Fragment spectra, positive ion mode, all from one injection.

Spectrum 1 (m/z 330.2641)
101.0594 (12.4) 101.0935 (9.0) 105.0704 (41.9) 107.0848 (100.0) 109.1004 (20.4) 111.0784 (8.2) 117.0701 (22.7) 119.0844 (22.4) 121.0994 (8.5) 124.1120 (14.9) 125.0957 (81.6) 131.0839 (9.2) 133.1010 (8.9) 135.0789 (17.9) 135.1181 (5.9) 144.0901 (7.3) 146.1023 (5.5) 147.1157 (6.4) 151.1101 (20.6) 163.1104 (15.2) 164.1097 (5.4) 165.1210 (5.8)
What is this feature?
The ion is C18H36NO4+. Retention 9.3 min.
Assigned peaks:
- m/z 163.1104 C11H15O+ (loss of C7H21NO3)
- m/z 147.1157 C11H15+ (loss of C7H21NO4)
- m/z 125.0957 C8H13O+
- m/z 119.0844 C9H11+
- m/z 117.0701 C9H9+
- m/z 109.1004 C8H13+
- m/z 107.0848 C8H11+
- m/z 105.0704 C8H9+
- m/z 101.0594 C5H9O2+

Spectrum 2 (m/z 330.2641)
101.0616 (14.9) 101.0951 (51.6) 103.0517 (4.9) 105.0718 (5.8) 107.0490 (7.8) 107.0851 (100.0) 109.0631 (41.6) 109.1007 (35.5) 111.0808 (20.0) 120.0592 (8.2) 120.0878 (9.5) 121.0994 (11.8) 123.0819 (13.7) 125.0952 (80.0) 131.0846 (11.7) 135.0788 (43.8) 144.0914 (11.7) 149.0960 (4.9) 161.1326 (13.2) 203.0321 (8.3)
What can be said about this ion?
The ion is C18H36NO4+. Retention 9.3 min.
Assigned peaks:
- m/z 161.1326 C12H17+ (loss of C6H19NO4)
- m/z 149.0960 C10H13O+ (loss of C8H23NO3)
- m/z 131.0846 C10H11+ (loss of C8H25NO4)
- m/z 125.0952 C8H13O+
- m/z 111.0808 C7H11O+
- m/z 109.1007 C8H13+
- m/z 107.0851 C8H11+
- m/z 107.0490 C7H7O+
- m/z 101.0951 C6H13O+

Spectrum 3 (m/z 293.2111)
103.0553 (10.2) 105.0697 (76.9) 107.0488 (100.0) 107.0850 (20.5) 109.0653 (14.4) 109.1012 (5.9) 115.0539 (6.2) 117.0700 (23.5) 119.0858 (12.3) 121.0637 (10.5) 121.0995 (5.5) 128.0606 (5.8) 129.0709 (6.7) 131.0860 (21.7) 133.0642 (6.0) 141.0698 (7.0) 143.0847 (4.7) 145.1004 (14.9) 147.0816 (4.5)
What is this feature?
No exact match. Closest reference: 19 norandrosterone, CC12CCC3C4CCC(O)CC4CCC3C1CCC2=O ([M+H]+ 277.2162), shifted by +15.9949 (+O). (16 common, 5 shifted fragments) Likely C18H28O3, observed as [M+H]+. The formula is firmer than the structure. Retention 9.1 min.
Assigned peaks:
- m/z 145.1004 C11H13+ (loss of C7H16O3)
- m/z 143.0847 C11H11+ (loss of C7H18O3)
- m/z 141.0698 C11H9+ (loss of C7H20O3)
- m/z 133.0642 C9H9O+ (loss of C9H20O2)
- m/z 131.0860 C10H11+ (loss of C8H18O3)
- m/z 121.0637 C8H9O+ (loss of C10H20O2)
- m/z 119.0858 C9H11+ (loss of C9H18O3)
- m/z 117.0700 C9H9+ (loss of C9H20O3)
- m/z 115.0539 C9H7+ (loss of C9H22O3)
- m/z 109.0653 C7H9O+ (loss of C11H20O2)
- m/z 107.0850 C8H11+ (loss of C10H18O3)
- m/z 107.0488 C7H7O+ (loss of C11H22O2)
- m/z 105.0697 C8H9+ (loss of C10H20O3)

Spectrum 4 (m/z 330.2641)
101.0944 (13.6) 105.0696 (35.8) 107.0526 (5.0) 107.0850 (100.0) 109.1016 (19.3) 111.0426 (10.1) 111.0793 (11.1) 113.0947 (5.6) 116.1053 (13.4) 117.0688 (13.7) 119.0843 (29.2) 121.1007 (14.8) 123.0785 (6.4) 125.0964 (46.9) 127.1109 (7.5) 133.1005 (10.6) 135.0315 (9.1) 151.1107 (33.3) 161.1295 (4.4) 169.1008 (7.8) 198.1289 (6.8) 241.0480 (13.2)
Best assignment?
The ion is C18H36NO4+. Retention 9.3 min.
Assigned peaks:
- m/z 169.1008 C13H13+ (loss of C5H23NO4)
- m/z 151.1107 C10H15O+ (loss of C8H21NO3)
- m/z 127.1109 C8H15O+
- m/z 125.0964 C8H13O+
- m/z 119.0843 C9H11+
- m/z 117.0688 C9H9+
- m/z 113.0947 C7H13O+
- m/z 111.0793 C7H11O+
- m/z 109.1016 C8H13+
- m/z 107.0850 C8H11+
- m/z 105.0696 C8H9+

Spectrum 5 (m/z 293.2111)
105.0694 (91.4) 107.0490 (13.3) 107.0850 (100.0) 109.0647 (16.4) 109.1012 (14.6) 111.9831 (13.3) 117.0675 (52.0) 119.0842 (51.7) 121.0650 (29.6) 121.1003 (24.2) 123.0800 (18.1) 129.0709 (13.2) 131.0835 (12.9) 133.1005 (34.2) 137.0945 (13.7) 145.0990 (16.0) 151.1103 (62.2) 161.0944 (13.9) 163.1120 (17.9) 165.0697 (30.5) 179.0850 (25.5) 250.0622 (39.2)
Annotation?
The ion is C18H29O3+. Retention 9.2 min.
Assigned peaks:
- m/z 163.1120 C11H15O+ (loss of C7H14O2)
- m/z 151.1103 C10H15O+ (loss of C8H14O2)
- m/z 123.0800 C8H11O+ (loss of C10H18O2)
- m/z 121.0650 C8H9O+ (loss of C10H20O2)
- m/z 119.0842 C9H11+ (loss of C9H18O3)
- m/z 109.1012 C8H13+ (loss of C10H16O3)
- m/z 109.0647 C7H9O+ (loss of C11H20O2)
- m/z 107.0850 C8H11+ (loss of C10H18O3)
- m/z 107.0490 C7H7O+ (loss of C11H22O2)
- m/z 105.0694 C8H9+ (loss of C10H20O3)

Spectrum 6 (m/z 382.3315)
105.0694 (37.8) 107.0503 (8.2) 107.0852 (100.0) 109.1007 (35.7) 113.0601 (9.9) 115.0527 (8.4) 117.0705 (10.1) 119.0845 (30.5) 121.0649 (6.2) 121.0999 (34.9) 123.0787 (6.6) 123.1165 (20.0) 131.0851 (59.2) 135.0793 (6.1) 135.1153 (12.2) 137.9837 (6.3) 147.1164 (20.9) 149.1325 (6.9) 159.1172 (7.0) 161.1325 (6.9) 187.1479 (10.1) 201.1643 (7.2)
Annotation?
The ion is C23H44NO3+. Retention 9.3 min.
Assigned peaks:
- m/z 201.1643 C15H21+ (loss of C8H23NO3)
- m/z 187.1479 C14H19+ (loss of C9H25NO3)
- m/z 161.1325 C12H17+
- m/z 159.1172 C12H15+
- m/z 149.1325 C11H17+
- m/z 147.1164 C11H15+
- m/z 135.0793 C9H11O+
- m/z 131.0851 C10H11+
- m/z 123.1165 C9H15+
- m/z 121.0649 C8H9O+
- m/z 119.0845 C9H11+
- m/z 113.0601 C6H9O2+
- m/z 109.1007 C8H13+
- m/z 107.0852 C8H11+
- m/z 105.0694 C8H9+

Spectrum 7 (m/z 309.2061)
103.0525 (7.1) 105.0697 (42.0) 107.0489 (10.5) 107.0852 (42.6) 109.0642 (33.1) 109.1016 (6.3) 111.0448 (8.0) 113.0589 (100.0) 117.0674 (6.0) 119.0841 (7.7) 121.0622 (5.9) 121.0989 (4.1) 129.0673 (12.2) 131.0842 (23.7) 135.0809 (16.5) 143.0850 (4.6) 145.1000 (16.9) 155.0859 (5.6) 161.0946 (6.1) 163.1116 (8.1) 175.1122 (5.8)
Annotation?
The ion is C18H29O4+. Retention 9.3 min.
Assigned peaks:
- m/z 175.1122 C12H15O+ (loss of C6H14O3)
- m/z 163.1116 C11H15O+ (loss of C7H14O3)
- m/z 161.0946 C11H13O+ (loss of C7H16O3)
- m/z 155.0859 C12H11+ (loss of C6H18O4)
- m/z 145.1000 C11H13+ (loss of C7H16O4)
- m/z 143.0850 C11H11+ (loss of C7H18O4)
- m/z 135.0809 C9H11O+ (loss of C9H18O3)
- m/z 131.0842 C10H11+ (loss of C8H18O4)
- m/z 119.0841 C9H11+ (loss of C9H18O4)
- m/z 113.0589 C6H9O2+ (loss of C12H20O2)
- m/z 109.1016 C8H13+
- m/z 109.0642 C7H9O+
- m/z 107.0852 C8H11+
- m/z 107.0489 C7H7O+
- m/z 105.0697 C8H9+

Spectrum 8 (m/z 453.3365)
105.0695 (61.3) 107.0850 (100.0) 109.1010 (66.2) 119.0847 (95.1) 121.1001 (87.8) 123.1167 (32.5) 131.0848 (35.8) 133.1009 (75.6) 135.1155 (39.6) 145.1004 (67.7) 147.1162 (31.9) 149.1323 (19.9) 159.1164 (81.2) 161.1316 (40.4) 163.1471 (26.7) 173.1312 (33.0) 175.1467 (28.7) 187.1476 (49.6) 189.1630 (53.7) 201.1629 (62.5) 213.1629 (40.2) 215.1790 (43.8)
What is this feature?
The ion is C30H45O3+. Retention 9.2 min.
Assigned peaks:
- m/z 215.1790 C16H23+
- m/z 213.1629 C16H21+
- m/z 201.1629 C15H21+
- m/z 189.1630 C14H21+
- m/z 187.1476 C14H19+
- m/z 175.1467 C13H19+
- m/z 173.1312 C13H17+
- m/z 163.1471 C12H19+
- m/z 161.1316 C12H17+
- m/z 159.1164 C12H15+
- m/z 149.1323 C11H17+
- m/z 147.1162 C11H15+
- m/z 145.1004 C11H13+
- m/z 135.1155 C10H15+
- m/z 131.0848 C10H11+
- m/z 123.1167 C9H15+
- m/z 119.0847 C9H11+
- m/z 109.1010 C8H13+
- m/z 107.0850 C8H11+
- m/z 105.0695 C8H9+

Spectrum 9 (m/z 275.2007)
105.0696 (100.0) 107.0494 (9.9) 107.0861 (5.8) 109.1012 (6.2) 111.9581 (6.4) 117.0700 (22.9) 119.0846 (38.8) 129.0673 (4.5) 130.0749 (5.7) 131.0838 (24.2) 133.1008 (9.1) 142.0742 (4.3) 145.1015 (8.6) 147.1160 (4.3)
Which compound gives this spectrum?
The ion is C18H27O2+. Retention 9.3 min.
Assigned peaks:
- m/z 147.1160 C11H15+ (loss of C7H12O2)
- m/z 145.1015 C11H13+ (loss of C7H14O2)
- m/z 119.0846 C9H11+ (loss of C9H16O2)
- m/z 117.0700 C9H9+ (loss of C9H18O2)
- m/z 109.1012 C8H13+ (loss of C10H14O2)
- m/z 107.0861 C8H11+ (loss of C10H16O2)
- m/z 107.0494 C7H7O+ (loss of C11H20O)
- m/z 105.0696 C8H9+ (loss of C10H18O2)

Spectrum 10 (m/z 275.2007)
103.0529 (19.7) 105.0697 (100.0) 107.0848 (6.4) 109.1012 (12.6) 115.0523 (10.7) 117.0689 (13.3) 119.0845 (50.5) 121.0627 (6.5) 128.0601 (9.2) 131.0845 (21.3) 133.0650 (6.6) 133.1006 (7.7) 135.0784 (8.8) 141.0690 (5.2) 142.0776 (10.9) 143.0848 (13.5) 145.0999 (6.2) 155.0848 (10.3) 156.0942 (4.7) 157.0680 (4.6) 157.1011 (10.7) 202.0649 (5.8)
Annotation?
The ion is C18H27O2+. Retention 9.3 min.
Assigned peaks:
- m/z 157.1011 C12H13+ (loss of C6H14O2)
- m/z 145.0999 C11H13+ (loss of C7H14O2)
- m/z 143.0848 C11H11+ (loss of C7H16O2)
- m/z 142.0776 C11H10+•
- m/z 141.0690 C11H9+ (loss of C7H18O2)
- m/z 133.0650 C9H9O+ (loss of C9H18O)
- m/z 131.0845 C10H11+ (loss of C8H16O2)
- m/z 119.0845 C9H11+ (loss of C9H16O2)
- m/z 117.0689 C9H9+ (loss of C9H18O2)
- m/z 109.1012 C8H13+ (loss of C10H14O2)
- m/z 107.0848 C8H11+ (loss of C10H16O2)
- m/z 105.0697 C8H9+ (loss of C10H18O2)
- m/z 103.0529 C8H7+ (loss of C10H20O2)

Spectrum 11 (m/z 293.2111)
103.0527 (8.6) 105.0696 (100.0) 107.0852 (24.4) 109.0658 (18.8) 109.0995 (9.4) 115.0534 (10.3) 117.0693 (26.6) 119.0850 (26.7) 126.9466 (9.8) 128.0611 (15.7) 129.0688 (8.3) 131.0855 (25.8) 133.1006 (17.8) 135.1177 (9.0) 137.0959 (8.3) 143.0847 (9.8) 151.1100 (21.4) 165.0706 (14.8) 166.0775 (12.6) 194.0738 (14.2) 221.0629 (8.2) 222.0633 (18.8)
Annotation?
The ion is C18H29O3+. Retention 9.2 min.
Assigned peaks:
- m/z 143.0847 C11H11+ (loss of C7H18O3)
- m/z 137.0959 C9H13O+ (loss of C9H16O2)
- m/z 131.0855 C10H11+ (loss of C8H18O3)
- m/z 129.0688 C10H9+ (loss of C8H20O3)
- m/z 128.0611 C10H8+•
- m/z 119.0850 C9H11+ (loss of C9H18O3)
- m/z 117.0693 C9H9+ (loss of C9H20O3)
- m/z 115.0534 C9H7+ (loss of C9H22O3)
- m/z 107.0852 C8H11+ (loss of C10H18O3)
- m/z 105.0696 C8H9+ (loss of C10H20O3)
Chance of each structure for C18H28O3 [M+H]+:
- 0.20 Mueggelone, CCC=CCC1OC1C=CC1CCCCCCCC(=O)O1
- 0.80 not listed

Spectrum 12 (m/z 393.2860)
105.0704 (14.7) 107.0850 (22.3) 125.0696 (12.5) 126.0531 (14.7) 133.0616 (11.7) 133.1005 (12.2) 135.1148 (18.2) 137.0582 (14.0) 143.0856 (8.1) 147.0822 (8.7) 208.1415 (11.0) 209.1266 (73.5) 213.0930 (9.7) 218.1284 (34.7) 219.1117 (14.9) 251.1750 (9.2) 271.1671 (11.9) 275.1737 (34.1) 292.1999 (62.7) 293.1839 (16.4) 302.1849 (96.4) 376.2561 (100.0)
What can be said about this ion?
Ion C21H37N4O3+, likely [M+NH4]+ of C21H33N3O3; structure open. Retention 9.2 min.
Assigned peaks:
- m/z 376.2561 C21H34N3O3+ (loss of NH3)
- m/z 302.1849 C19H26O3+•
- m/z 293.1839 C16H25N2O3+ (loss of C5H12N2)
- m/z 292.1999 C16H26N3O2+ (loss of C5H11NO)
- m/z 275.1737 C16H23N2O2+ (loss of C5H14N2O)
- m/z 271.1671 C18H23O2+ (loss of C3H14N4O)
- m/z 251.1750 C14H23N2O2+ (loss of C7H14N2O)
- m/z 219.1117 C12H15N2O2+ (loss of C9H22N2O)
- m/z 218.1284 C12H16N3O+ (loss of C9H21NO2)
- m/z 209.1266 C11H17N2O2+ (loss of C10H20N2O)
- m/z 143.0856 C11H11+
- m/z 137.0582 C6H7N3O+•
- m/z 126.0531 C4H6N4O+•
- m/z 125.0696 C6H9N2O+
- m/z 107.0850 C8H11+
- m/z 105.0704 C8H9+
Chance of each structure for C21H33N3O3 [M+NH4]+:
- 0.26 CC(C)(C)C(=O)Nc1cc(NC(=O)C(C)(C)C)cc(NC(=O)C(C)(C)C)c1
- 0.74 not listed

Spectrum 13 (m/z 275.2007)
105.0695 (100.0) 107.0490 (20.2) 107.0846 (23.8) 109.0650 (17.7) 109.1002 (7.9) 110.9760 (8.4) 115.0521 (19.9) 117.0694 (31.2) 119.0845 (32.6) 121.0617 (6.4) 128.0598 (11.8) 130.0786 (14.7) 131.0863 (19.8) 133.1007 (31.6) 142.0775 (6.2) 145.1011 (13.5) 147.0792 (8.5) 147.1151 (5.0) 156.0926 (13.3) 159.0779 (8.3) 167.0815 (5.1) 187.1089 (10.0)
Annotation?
The ion is C18H27O2+. Retention 9.2 min.
Assigned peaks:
- m/z 156.0926 C12H12+•
- m/z 147.0792 C10H11O+ (loss of C8H16O)
- m/z 145.1011 C11H13+ (loss of C7H14O2)
- m/z 119.0845 C9H11+ (loss of C9H16O2)
- m/z 117.0694 C9H9+ (loss of C9H18O2)
- m/z 109.1002 C8H13+ (loss of C10H14O2)
- m/z 109.0650 C7H9O+ (loss of C11H18O)
- m/z 107.0846 C8H11+ (loss of C10H16O2)
- m/z 107.0490 C7H7O+ (loss of C11H20O)
- m/z 105.0695 C8H9+ (loss of C10H18O2)

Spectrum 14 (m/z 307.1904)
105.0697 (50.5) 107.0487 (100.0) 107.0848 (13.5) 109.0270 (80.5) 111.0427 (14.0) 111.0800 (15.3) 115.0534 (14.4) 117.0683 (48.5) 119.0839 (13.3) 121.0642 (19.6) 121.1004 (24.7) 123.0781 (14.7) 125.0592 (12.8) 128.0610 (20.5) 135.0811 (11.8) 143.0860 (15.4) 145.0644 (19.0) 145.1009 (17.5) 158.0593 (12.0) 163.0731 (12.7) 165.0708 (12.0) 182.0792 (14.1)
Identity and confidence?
The ion is C18H27O4+. Retention 9.2 min.
Assigned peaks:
- m/z 145.1009 C11H13+ (loss of C7H14O4)
- m/z 145.0644 C10H9O+ (loss of C8H18O3)
- m/z 128.0610 C10H8+•
- m/z 125.0592 C7H9O2+ (loss of C11H18O2)
- m/z 121.0642 C8H9O+ (loss of C10H18O3)
- m/z 115.0534 C9H7+ (loss of C9H20O4)
- m/z 111.0800 C7H11O+ (loss of C11H16O3)
- m/z 111.0427 C6H7O2+ (loss of C12H20O2)
- m/z 109.0270 C6H5O2+ (loss of C12H22O2)
- m/z 107.0848 C8H11+
- m/z 107.0487 C7H7O+
- m/z 105.0697 C8H9+

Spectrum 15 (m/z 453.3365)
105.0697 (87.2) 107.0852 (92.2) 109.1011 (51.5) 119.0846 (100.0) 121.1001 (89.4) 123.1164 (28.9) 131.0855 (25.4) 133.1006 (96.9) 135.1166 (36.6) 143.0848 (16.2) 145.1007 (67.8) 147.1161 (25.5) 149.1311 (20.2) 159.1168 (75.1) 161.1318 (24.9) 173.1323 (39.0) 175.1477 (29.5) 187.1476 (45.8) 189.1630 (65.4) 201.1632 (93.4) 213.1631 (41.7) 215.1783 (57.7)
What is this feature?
The ion is C30H45O3+. Retention 9.1 min.
Assigned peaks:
- m/z 215.1783 C16H23+
- m/z 213.1631 C16H21+
- m/z 201.1632 C15H21+
- m/z 189.1630 C14H21+
- m/z 187.1476 C14H19+
- m/z 175.1477 C13H19+
- m/z 173.1323 C13H17+
- m/z 161.1318 C12H17+
- m/z 159.1168 C12H15+
- m/z 149.1311 C11H17+
- m/z 147.1161 C11H15+
- m/z 145.1007 C11H13+
- m/z 143.0848 C11H11+
- m/z 135.1166 C10H15+
- m/z 131.0855 C10H11+
- m/z 123.1164 C9H15+
- m/z 119.0846 C9H11+
- m/z 109.1011 C8H13+
- m/z 107.0852 C8H11+
- m/z 105.0697 C8H9+

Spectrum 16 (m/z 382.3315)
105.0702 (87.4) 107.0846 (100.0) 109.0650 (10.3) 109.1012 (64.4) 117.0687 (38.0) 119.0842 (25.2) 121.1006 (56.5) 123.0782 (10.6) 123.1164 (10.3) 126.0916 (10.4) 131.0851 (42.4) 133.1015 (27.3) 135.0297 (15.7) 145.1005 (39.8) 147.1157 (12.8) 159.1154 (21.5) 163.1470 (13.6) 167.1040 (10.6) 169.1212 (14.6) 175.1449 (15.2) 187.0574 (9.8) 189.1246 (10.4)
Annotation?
The ion is C23H44NO3+. Retention 9.3 min.
Assigned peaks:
- m/z 169.1212 C10H17O2+
- m/z 163.1470 C12H19+
- m/z 159.1154 C12H15+
- m/z 147.1157 C11H15+
- m/z 145.1005 C11H13+
- m/z 131.0851 C10H11+
- m/z 123.1164 C9H15+
- m/z 119.0842 C9H11+
- m/z 117.0687 C9H9+
- m/z 109.1012 C8H13+
- m/z 109.0650 C7H9O+
- m/z 107.0846 C8H11+
- m/z 105.0702 C8H9+

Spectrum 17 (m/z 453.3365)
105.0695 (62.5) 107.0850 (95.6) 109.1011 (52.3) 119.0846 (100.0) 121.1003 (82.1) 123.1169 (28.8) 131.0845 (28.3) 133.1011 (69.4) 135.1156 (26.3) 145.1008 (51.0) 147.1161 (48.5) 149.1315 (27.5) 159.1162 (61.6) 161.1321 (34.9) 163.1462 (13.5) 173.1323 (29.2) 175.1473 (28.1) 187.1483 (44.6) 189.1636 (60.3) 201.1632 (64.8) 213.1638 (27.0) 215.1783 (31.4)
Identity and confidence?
The ion is C30H45O3+. Retention 9.1 min.
Assigned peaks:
- m/z 215.1783 C16H23+
- m/z 213.1638 C16H21+
- m/z 201.1632 C15H21+
- m/z 189.1636 C14H21+
- m/z 187.1483 C14H19+
- m/z 175.1473 C13H19+
- m/z 173.1323 C13H17+
- m/z 161.1321 C12H17+
- m/z 159.1162 C12H15+
- m/z 149.1315 C11H17+
- m/z 147.1161 C11H15+
- m/z 145.1008 C11H13+
- m/z 135.1156 C10H15+
- m/z 131.0845 C10H11+
- m/z 123.1169 C9H15+
- m/z 119.0846 C9H11+
- m/z 109.1011 C8H13+
- m/z 107.0850 C8H11+
- m/z 105.0695 C8H9+

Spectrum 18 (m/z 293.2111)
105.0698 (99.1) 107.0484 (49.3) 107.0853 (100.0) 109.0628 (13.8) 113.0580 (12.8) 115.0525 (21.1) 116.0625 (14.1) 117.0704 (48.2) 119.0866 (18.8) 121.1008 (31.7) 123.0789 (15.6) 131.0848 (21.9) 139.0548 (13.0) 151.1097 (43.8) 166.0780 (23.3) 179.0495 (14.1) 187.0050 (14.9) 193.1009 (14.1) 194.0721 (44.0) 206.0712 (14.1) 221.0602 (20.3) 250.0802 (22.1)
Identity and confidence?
The ion is C18H29O3+. Retention 9.2 min.
Assigned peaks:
- m/z 131.0848 C10H11+ (loss of C8H18O3)
- m/z 117.0704 C9H9+ (loss of C9H20O3)
- m/z 116.0625 C9H8+•
- m/z 107.0853 C8H11+ (loss of C10H18O3)
- m/z 107.0484 C7H7O+ (loss of C11H22O2)
- m/z 105.0698 C8H9+ (loss of C10H20O3)
Chance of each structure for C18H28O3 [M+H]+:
- 0.15 Mueggelone, CCC=CCC1OC1C=CC1CCCCCCCC(=O)O1
- 0.04 12,13(S)-EOTrE, CCC=CCC1OC1=CC=CCCCCCCCC(=O)O
- 0.81 not listed

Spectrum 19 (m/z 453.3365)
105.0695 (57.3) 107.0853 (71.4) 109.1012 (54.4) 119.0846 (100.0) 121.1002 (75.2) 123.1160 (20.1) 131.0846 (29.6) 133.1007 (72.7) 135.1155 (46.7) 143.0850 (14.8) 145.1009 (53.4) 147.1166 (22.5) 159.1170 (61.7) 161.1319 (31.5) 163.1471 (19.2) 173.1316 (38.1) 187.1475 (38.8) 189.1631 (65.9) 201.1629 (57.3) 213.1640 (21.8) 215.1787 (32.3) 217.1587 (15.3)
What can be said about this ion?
The ion is C30H45O3+. Retention 9.1 min.
Assigned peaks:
- m/z 217.1587 C15H21O+
- m/z 215.1787 C16H23+
- m/z 213.1640 C16H21+
- m/z 201.1629 C15H21+
- m/z 189.1631 C14H21+
- m/z 187.1475 C14H19+
- m/z 173.1316 C13H17+
- m/z 163.1471 C12H19+
- m/z 161.1319 C12H17+
- m/z 159.1170 C12H15+
- m/z 147.1166 C11H15+
- m/z 145.1009 C11H13+
- m/z 143.0850 C11H11+
- m/z 135.1155 C10H15+
- m/z 131.0846 C10H11+
- m/z 123.1160 C9H15+
- m/z 119.0846 C9H11+
- m/z 109.1012 C8H13+
- m/z 107.0853 C8H11+
- m/z 105.0695 C8H9+

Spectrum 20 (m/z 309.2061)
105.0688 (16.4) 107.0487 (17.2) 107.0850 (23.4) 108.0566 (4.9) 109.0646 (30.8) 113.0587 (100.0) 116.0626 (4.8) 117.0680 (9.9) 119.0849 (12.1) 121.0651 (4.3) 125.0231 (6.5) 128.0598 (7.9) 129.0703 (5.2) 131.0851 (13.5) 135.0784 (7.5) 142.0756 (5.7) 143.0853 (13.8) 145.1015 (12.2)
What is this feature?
The ion is C18H29O4+. Retention 9.3 min.
Assigned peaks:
- m/z 145.1015 C11H13+ (loss of C7H16O4)
- m/z 143.0853 C11H11+ (loss of C7H18O4)
- m/z 131.0851 C10H11+ (loss of C8H18O4)
- m/z 129.0703 C10H9+ (loss of C8H20O4)
- m/z 125.0231 C6H5O3+ (loss of C12H24O)
- m/z 121.0651 C8H9O+ (loss of C10H20O3)
- m/z 119.0849 C9H11+ (loss of C9H18O4)
- m/z 113.0587 C6H9O2+ (loss of C12H20O2)
- m/z 109.0646 C7H9O+
- m/z 107.0850 C8H11+
- m/z 107.0487 C7H7O+
- m/z 105.0688 C8H9+

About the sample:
Organism or sample type: Oldenlandia diffusa
Instrument: 6545 Q-TOF LC/MS
Preparation in this study: 50% ethanol extract; LC-Q-TOF (Agilent 6545), positive ion mode, data-dependent acquisition.
Extract: 50% ethanol
Material: herbal medicine (traditional Chinese medicine) extract
Data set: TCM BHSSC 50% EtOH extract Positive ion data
